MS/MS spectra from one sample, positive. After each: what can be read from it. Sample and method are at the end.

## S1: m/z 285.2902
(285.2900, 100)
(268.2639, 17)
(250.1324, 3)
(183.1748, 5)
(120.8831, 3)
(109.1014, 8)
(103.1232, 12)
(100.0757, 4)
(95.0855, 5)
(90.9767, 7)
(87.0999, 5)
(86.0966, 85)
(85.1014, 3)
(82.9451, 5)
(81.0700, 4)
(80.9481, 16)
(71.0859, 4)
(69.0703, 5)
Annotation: Ion C17H37N2O+, likely [M+H]+ of C17H36N2O; structure open. Class: Fatty Acyls. (p = 0.96). Elutes at 4.2 min.
Fragment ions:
  285.2900: precursor
  268.2639: C17H34NO+ loss of NH3
  183.1748: C12H23O+
  109.1014: C8H13+
  103.1232: C5H15N2+
  100.0757: C5H10NO+
  95.0855: C7H11+
  86.0966: C5H12N+
  81.0700: C6H9+
  71.0859: C5H11+
  69.0703: C5H9+
Ranked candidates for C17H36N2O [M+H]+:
  0.09 N-(5-aminopentyl)dodecanamide, CCCCCCCCCCCC(=O)NCCCCCN (in silico)
  0.05 7-amino-N-decylheptanamide, CCCCCCCCCCNC(=O)CCCCCCN
  0.03 N-(6-aminohexyl)undecanamide, CCCCCCCCCCC(=O)NCCCCCCN
  0.83 none of these

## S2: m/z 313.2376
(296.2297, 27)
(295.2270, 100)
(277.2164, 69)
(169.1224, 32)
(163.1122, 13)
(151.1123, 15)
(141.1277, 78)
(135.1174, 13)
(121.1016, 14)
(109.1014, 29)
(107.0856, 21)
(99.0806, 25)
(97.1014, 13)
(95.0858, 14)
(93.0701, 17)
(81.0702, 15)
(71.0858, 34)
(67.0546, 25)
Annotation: Ion formula C18H33O4+; adduct and structure open. (p = 1.00). Elutes at 4.2 min.
Fragment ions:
  295.2270: C18H31O3+ loss of H2O
  277.2164: C18H29O2+ loss of 2 H2O
  169.1224: C10H17O2+
  163.1122: C11H15O+
  151.1123: C10H15O+
  141.1277: C9H17O+
  135.1174: C10H15+
  121.1016: C9H13+
  109.1014: C8H13+
  107.0856: C8H11+
  99.0806: C6H11O+
  97.1014: C7H13+
  95.0858: C7H11+
  93.0701: C7H9+
  81.0702: C6H9+
  71.0858: C5H11+
  67.0546: C5H7+

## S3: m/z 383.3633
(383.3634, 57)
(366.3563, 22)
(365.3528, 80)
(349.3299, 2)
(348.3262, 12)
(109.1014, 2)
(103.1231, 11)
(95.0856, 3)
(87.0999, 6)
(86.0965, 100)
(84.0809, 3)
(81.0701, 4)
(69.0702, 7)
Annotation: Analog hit: 3-hydroxytetradecanoyl cadaverine | CCCCCCCCCCCC(O)CC(=O)NCCCCCN | [M+H]+ | delta +54.0470 | +C4H6. That gives C23H46N2O2 ([M+H]+). The scaffold is a hypothesis. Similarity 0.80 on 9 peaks. Elutes at 4.2 min.
Fragment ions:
  383.3634: precursor
  365.3528: C23H45N2O+ loss of H2O
  348.3262: C23H42NO+ loss of H2O + NH3
  109.1014: C8H13+
  103.1231: C5H15N2+
  86.0965: C5H12N+
  84.0809: C5H10N+
  81.0701: C6H9+
  69.0702: C5H9+

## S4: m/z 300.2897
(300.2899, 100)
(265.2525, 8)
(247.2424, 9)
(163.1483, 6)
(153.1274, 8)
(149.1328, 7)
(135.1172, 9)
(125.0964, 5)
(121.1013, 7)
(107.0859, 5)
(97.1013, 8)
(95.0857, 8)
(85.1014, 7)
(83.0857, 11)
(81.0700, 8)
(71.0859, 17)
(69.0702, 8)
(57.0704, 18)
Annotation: Ion formula C18H38NO2+; adduct and structure open. (p = 1.00). Elutes at 4.3 min.
Fragment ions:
  300.2899: precursor
  265.2525: C18H33O+ loss of H2O + NH3
  247.2424: C18H31+ loss of 2 H2O + NH3
  163.1483: C12H19+
  153.1274: C10H17O+
  149.1328: C11H17+
  135.1172: C10H15+
  125.0964: C8H13O+
  121.1013: C9H13+
  107.0859: C8H11+
  97.1013: C7H13+
  95.0857: C7H11+
  85.1014: C6H13+
  83.0857: C6H11+
  81.0700: C6H9+
  71.0859: C5H11+
  69.0702: C5H9+
  57.0704: C4H9+

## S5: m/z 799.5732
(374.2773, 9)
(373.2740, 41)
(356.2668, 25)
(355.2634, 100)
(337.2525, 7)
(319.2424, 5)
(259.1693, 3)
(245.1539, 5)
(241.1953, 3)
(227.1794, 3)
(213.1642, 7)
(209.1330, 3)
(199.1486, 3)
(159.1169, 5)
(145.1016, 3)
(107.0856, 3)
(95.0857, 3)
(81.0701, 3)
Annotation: Not annotated. Elutes at 4.3 min.

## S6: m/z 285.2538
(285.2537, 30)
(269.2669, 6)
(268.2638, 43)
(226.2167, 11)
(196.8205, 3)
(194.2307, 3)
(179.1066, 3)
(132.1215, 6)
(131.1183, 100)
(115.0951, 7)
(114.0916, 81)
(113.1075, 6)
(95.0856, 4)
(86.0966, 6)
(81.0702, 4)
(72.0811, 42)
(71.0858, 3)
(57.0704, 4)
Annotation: Ion C16H33N2O2+, likely [M+H]+ of C16H32N2O2; structure open. (p = 0.96). Elutes at 4.3 min.
Fragment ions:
  285.2537: precursor
  226.2167: C14H28NO+ loss of C2H5NO
  131.1183: C6H15N2O+
  114.0916: C6H12NO+
  113.1075: C6H13N2+
  86.0966: C5H12N+
  81.0702: C6H9+
  72.0811: C4H10N+
Ranked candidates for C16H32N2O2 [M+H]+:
  0.21 CCCCCCCCCC(=O)NCCCCNC(C)=O (in silico)
  0.79 none of these

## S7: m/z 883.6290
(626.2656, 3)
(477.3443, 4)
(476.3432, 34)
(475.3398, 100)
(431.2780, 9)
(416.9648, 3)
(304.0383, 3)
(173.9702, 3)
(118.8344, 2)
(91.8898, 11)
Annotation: Unassigned. Elutes at 4.4 min.

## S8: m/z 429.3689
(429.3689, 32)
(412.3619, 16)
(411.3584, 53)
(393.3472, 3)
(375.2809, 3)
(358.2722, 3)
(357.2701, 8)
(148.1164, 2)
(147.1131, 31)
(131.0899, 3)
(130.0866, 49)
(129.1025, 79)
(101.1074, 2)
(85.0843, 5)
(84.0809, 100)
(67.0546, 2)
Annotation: Level 3: related to the [M+H]+ ion of 3-hydroxytetradecanoyl lysine, CCCCCCCCCCCC(O)CC(=O)NC(CCCCN)C(=O)O, with +C4H8 (+56.0626 Da). So [M+H]+ of C24H48N2O4. Probably C4H8 more (longer chain); the site is not known. The link is tentative. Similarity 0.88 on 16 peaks. Elutes at 4.4 min.
Fragment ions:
  429.3689: precursor
  411.3584: C24H47N2O3+ loss of H2O
  393.3472: C24H45N2O2+ loss of 2 H2O
  147.1131: C6H15N2O2+
  130.0866: C6H12NO2+
  129.1025: C6H13N2O+
  101.1074: C5H13N2+
  84.0809: C5H10N+
  67.0546: C5H7+

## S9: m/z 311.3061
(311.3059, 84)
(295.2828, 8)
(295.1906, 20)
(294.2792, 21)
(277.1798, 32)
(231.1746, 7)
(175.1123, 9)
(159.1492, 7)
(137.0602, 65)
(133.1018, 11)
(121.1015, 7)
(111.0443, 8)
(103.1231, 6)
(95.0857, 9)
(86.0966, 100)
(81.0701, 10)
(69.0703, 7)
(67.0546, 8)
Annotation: Ion C19H39N2O+, likely [M+H]+ of C19H38N2O; structure open. (p = 0.94). Elutes at 4.4 min.
Fragment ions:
  311.3059: precursor
  294.2792: C19H36NO+ loss of NH3
  159.1492: C8H19N2O+
  133.1018: C10H13+
  121.1015: C9H13+
  103.1231: C5H15N2+
  95.0857: C7H11+
  86.0966: C5H12N+
  81.0701: C6H9+
  69.0703: C5H9+
  67.0546: C5H7+

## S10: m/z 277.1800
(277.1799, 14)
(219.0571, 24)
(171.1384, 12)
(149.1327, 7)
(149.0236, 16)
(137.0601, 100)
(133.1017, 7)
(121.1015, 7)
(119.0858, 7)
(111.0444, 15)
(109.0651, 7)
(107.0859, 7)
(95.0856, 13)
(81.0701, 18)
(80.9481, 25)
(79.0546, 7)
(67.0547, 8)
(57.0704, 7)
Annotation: Ion formula C17H25O3+; adduct and structure open. (p = 1.00). Elutes at 4.4 min.
Fragment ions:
  277.1799: precursor
  171.1384: C10H19O2+
  149.1327: C11H17+
  149.0236: C8H5O3+
  137.0601: C8H9O2+
  133.1017: C10H13+
  121.1015: C9H13+
  119.0858: C9H11+
  111.0444: C6H7O2+
  109.0651: C7H9O+
  107.0859: C8H11+
  95.0856: C7H11+
  81.0701: C6H9+
  79.0546: C6H7+
  67.0547: C5H7+
  57.0704: C4H9+
Ranked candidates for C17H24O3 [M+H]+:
  0.11 shogaol, CCCCCC=CC(=O)CCc1ccc(O)c(OC)c1
  0.89 none of these

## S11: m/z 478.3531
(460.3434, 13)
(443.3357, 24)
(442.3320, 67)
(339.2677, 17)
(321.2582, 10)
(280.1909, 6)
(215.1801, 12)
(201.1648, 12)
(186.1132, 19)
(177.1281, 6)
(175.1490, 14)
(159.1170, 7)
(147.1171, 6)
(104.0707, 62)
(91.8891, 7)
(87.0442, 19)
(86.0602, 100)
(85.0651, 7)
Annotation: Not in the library, but it fragments like Thr-UDCA (CC(O)C(NC(=O)CCC(C)C1CCC2C3C(O)CC4CC(O)CCC4(C)C3CCC12C)C(=O)O) offset by -15.9949 = -O. Ion C28H48NO5+, neutral C28H47NO5. Treat the relationship as a lead only. Elutes at 4.4 min.
Fragment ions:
  460.3434: C28H46NO4+ loss of H2O
  442.3320: C28H44NO3+ loss of 2 H2O
  215.1801: C16H23+
  201.1648: C15H21+
  186.1132: C9H16NO3+
  177.1281: C12H17O+
  175.1490: C13H19+
  159.1170: C12H15+
  147.1171: C11H15+
  104.0707: C4H10NO2+
  86.0602: C4H8NO+
  85.0651: C5H9O+

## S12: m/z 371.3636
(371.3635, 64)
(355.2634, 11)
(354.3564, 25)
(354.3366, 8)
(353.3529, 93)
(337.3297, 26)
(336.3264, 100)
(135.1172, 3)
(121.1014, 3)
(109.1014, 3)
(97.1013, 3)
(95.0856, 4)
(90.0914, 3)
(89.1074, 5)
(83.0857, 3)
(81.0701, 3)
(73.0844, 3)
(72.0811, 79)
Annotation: Ion C22H47N2O2+, likely [M+H]+ of C22H46N2O2; structure open. Class: Fatty Acyls. (p = 0.97). Elutes at 4.4 min.
Fragment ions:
  371.3635: precursor
  354.3366: C22H44NO2+ loss of NH3
  353.3529: C22H45N2O+ loss of H2O
  336.3264: C22H42NO+ loss of H2O + NH3
  89.1074: C4H13N2+
  72.0811: C4H10N+
Ranked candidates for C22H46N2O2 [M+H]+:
  0.12 CCCCCCC(O)CCCCCCCCCCC(=O)NCCCCN (in silico)
  0.04 CCCCCCCCC(O)CCCCCCCCC(=O)NCCCCN (in silico)
  0.03 CCCCCCCCCC(O)CCCCCCCC(=O)NCCCCN (in silico)
  0.81 none of these

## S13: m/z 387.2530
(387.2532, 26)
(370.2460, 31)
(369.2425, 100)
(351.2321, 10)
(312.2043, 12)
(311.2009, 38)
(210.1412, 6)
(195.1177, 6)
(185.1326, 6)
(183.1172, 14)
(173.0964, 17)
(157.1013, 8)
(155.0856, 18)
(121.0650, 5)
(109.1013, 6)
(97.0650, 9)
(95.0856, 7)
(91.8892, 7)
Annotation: Ion formula C24H35O4+; adduct and structure open. Class: Steroids and steroid derivatives. (p = 1.00). Elutes at 4.4 min.
Fragment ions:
  387.2532: precursor
  369.2425: C24H33O3+ loss of H2O
  351.2321: C24H31O2+ loss of 2 H2O
  311.2009: C21H27O2+ loss of C3H8O2
  195.1177: C15H15+
  185.1326: C14H17+
  183.1172: C14H15+
  173.0964: C12H13O+
  157.1013: C12H13+
  155.0856: C12H11+
  121.0650: C8H9O+
  109.1013: C8H13+
  97.0650: C6H9O+
  95.0856: C7H11+
Ranked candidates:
  0.30 12alpha-hydroxy-3-oxochola-4,6-dien-24-oate, CC(CCC(=O)O)C1CCC2C3C=CC4=CC(=O)CCC4(C)C3CC(O)C12C as [M+H]+
  0.05 7alpha,12alpha-dihydroxy-3-oxochol-4-en-24-oate, CC(CCC(=O)O)C1CCC2C3C(O)CC4=CC(=O)CCC4(C)C3CC(O)C12C as [M+H-H2O]+
  0.65 none of these

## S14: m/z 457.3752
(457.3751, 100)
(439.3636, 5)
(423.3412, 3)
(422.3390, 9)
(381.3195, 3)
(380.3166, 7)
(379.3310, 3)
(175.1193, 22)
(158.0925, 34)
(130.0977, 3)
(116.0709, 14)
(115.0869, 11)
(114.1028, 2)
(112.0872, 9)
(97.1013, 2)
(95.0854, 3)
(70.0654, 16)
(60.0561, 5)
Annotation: Level 3: related to the [M+H]+ ion of 3-hydroxytetradecanoyl arginine, CCCCCCCCCCCC(O)CC(=O)NC(CCCNC(=N)N)C(=O)O, with +C4H8 (+56.0626 Da). Formula C24H48N4O4, [M+H]+. Probably C4H8 more (longer chain); the site is not known. Treat the relationship as a lead only. Elutes at 4.4 min.
Fragment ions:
  457.3751: precursor
  422.3390: C24H44N3O3+ loss of H2O + NH3
  380.3166: C23H42NO3+ loss of CH7N3O
  175.1193: C6H15N4O2+
  158.0925: C6H12N3O2+
  130.0977: C5H12N3O+
  116.0709: C5H10NO2+
  115.0869: C5H11N2O+
  114.1028: C5H12N3+
  112.0872: C5H10N3+
  97.1013: C7H13+
  95.0854: C7H11+
  70.0654: C4H8N+

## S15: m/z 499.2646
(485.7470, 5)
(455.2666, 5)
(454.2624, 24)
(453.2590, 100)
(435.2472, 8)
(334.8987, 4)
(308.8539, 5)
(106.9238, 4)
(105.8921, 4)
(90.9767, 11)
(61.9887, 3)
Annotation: Unassigned. Elutes at 4.4 min.

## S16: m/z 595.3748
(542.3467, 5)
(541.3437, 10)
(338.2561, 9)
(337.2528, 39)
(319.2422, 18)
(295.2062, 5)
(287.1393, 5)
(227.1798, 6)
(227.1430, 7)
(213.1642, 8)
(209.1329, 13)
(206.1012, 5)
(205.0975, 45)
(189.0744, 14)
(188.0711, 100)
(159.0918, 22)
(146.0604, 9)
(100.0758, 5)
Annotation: Trp-CA, C35H50N2O6, [M+H]+, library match (level 2). SMILES CC(CCC(=O)NC(Cc1c[nH]c2ccccc12)C(=O)O)C1CCC2C3C(O)CC4CC(O)CCC4(C)C3CC(O)C12C. Elutes at 4.5 min.
Fragment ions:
  541.3437: C35H45N2O3+ loss of 3 H2O
  337.2528: C24H33O+
  319.2422: C24H31+
  295.2062: C21H27O+
  287.1393: C16H19N2O3+ (*C(C)CCC(=O)NC(Cc1c[nH]c2ccccc12)C(=O)O)
  227.1798: C17H23+
  227.1430: C16H19O+
  213.1642: C16H21+
  209.1329: C16H17+
  205.0975: C11H13N2O2+ (*NC(Cc1c[nH]c2ccccc12)C(=O)O)
  188.0711: C11H10NO2+ (*C(Cc1c[nH]c2ccccc12)C(=O)O)
  159.0918: C10H11N2+ tryptophan immonium
  146.0604: C9H8NO+
  100.0758: C5H10NO+

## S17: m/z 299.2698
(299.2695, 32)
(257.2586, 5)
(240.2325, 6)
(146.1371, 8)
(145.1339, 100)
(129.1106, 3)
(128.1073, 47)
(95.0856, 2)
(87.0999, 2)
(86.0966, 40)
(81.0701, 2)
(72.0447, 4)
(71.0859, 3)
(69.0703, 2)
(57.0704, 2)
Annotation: Ion C17H35N2O2+, likely [M+H]+ of C17H34N2O2; structure open. Class: Carboximidic acids and derivatives. (p = 0.98). Elutes at 4.5 min.
Fragment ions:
  299.2695: precursor
  257.2586: C15H33N2O+ loss of C2H2O
  240.2325: C15H30NO+ loss of C2H5NO
  145.1339: C7H17N2O+
  128.1073: C7H14NO+
  86.0966: C5H12N+
Ranked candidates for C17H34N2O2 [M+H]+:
  0.22 CCCCCCCCCC(=O)NCCCCCNC(C)=O (in silico)
  0.78 none of these

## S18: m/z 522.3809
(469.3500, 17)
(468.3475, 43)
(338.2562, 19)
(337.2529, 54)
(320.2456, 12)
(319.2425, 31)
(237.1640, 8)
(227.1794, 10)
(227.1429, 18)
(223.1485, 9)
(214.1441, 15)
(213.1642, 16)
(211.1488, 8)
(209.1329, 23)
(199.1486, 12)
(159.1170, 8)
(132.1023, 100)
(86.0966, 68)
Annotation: Leucocholic acid, CC(C)CC(NC(=O)CCC(C)C1CCC2C3C(O)CC4CC(O)CCC4(C)C3CC(O)C12C)C(=O)O or a close isomer (C30H51NO6, [M+H]+). Class: Steroids and steroid derivatives. (p = 0.94). Elutes at 4.5 min.
Fragment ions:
  468.3475: C30H46NO3+ loss of 3 H2O
  237.1640: C18H21+
  227.1794: C17H23+
  227.1429: C16H19O+
  223.1485: C17H19+
  214.1441: C11H20NO3+
  213.1642: C16H21+
  211.1488: C16H19+
  209.1329: C16H17+
  199.1486: C15H19+
  159.1170: C12H15+
  132.1023: C6H14NO2+
  86.0966: C5H12N+
Ranked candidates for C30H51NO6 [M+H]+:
  0.08 Leucocholic acid, CC(C)CC(NC(=O)CCC(C)C1CCC2C3C(O)CC4CC(O)CCC4(C)C3CC(O)C12C)C(=O)O
  0.06 Ile-CA, CCC(C)C(NC(=O)CCC(C)C1CCC2C3C(O)CC4CC(O)CCC4(C)C3CC(O)C12C)C(=O)O
  0.06 CC(CCC(=O)NCCCCCC(=O)O)C1CCC2C3C(O)CC4CC(O)CCC4(C)C3CC(O)C12C
  0.03 CCC(C)C(NC(=O)CCC(C)C1CCC2C3CC(O)C4CC(O)CCC4(C)C3CC(O)C12C)C(=O)O
  0.03 COC(=O)C(NC(=O)CCC(C)C1CCC2C3C(O)CC4CC(O)CCC4(C)C3CC(O)C12C)C(C)C
  0.74 none of these

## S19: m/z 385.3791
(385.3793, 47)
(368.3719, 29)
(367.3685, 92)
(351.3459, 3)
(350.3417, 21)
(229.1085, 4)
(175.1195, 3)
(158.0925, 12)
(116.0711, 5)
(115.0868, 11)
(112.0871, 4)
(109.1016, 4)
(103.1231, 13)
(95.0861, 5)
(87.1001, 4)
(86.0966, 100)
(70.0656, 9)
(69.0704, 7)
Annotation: Ion C23H49N2O2+, likely [M+H]+ of C23H48N2O2; structure open. Class: Fatty Acyls. (p = 0.96). Elutes at 4.5 min.
Fragment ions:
  385.3793: precursor
  367.3685: C23H47N2O+ loss of H2O
  350.3417: C23H44NO+ loss of H2O + NH3
  116.0711: C5H10NO2+
  115.0868: C5H11N2O+
  109.1016: C8H13+
  103.1231: C5H15N2+
  95.0861: C7H11+
  86.0966: C5H12N+
  70.0656: C4H8N+
  69.0704: C5H9+
Ranked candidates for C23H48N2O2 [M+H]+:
  0.06 CCCCCCC(O)CCCCCCCCCCC(=O)NCCCCCN (in silico)
  0.03 CCCCCCCCC(O)CCCCCCCCC(=O)NCCCCCN (in silico)
  0.03 CCCCCCCCCCCC(O)CCCCCC(=O)NCCCCCN (in silico)
  0.03 CCCCCCCCCC(O)CCCCCCCC(=O)NCCCCCN (in silico)
  0.85 none of these

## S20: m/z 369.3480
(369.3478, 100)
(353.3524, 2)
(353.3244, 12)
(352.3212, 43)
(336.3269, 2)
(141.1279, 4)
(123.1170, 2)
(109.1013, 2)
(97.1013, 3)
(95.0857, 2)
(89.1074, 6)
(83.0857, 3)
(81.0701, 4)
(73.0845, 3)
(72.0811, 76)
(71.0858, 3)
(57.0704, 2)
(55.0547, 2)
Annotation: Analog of putrescine-C15:0 (CCCCCCCCCCCCCCC(=O)NCCCCN); mass difference +56.0262, +C3H4O. Ion C22H45N2O2+, neutral C22H44N2O2. The scaffold is a hypothesis. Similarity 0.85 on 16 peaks. Elutes at 4.5 min.
Fragment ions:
  369.3478: precursor
  352.3212: C22H42NO2+ loss of NH3
  141.1279: C9H17O+
  123.1170: C9H15+
  109.1013: C8H13+
  97.1013: C7H13+
  95.0857: C7H11+
  89.1074: C4H13N2+
  83.0857: C6H11+
  81.0701: C6H9+
  72.0811: C4H10N+
  71.0858: C5H11+
  57.0704: C4H9+
  55.0547: C4H7+

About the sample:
Organism: Homo sapiens
MS platform: Q Exactive
Preparation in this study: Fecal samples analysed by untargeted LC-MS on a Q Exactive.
Sample metadata: clinical group: inflammatory bowel disease; material: feces
Data set: IBD Stool Samples Metabolomics
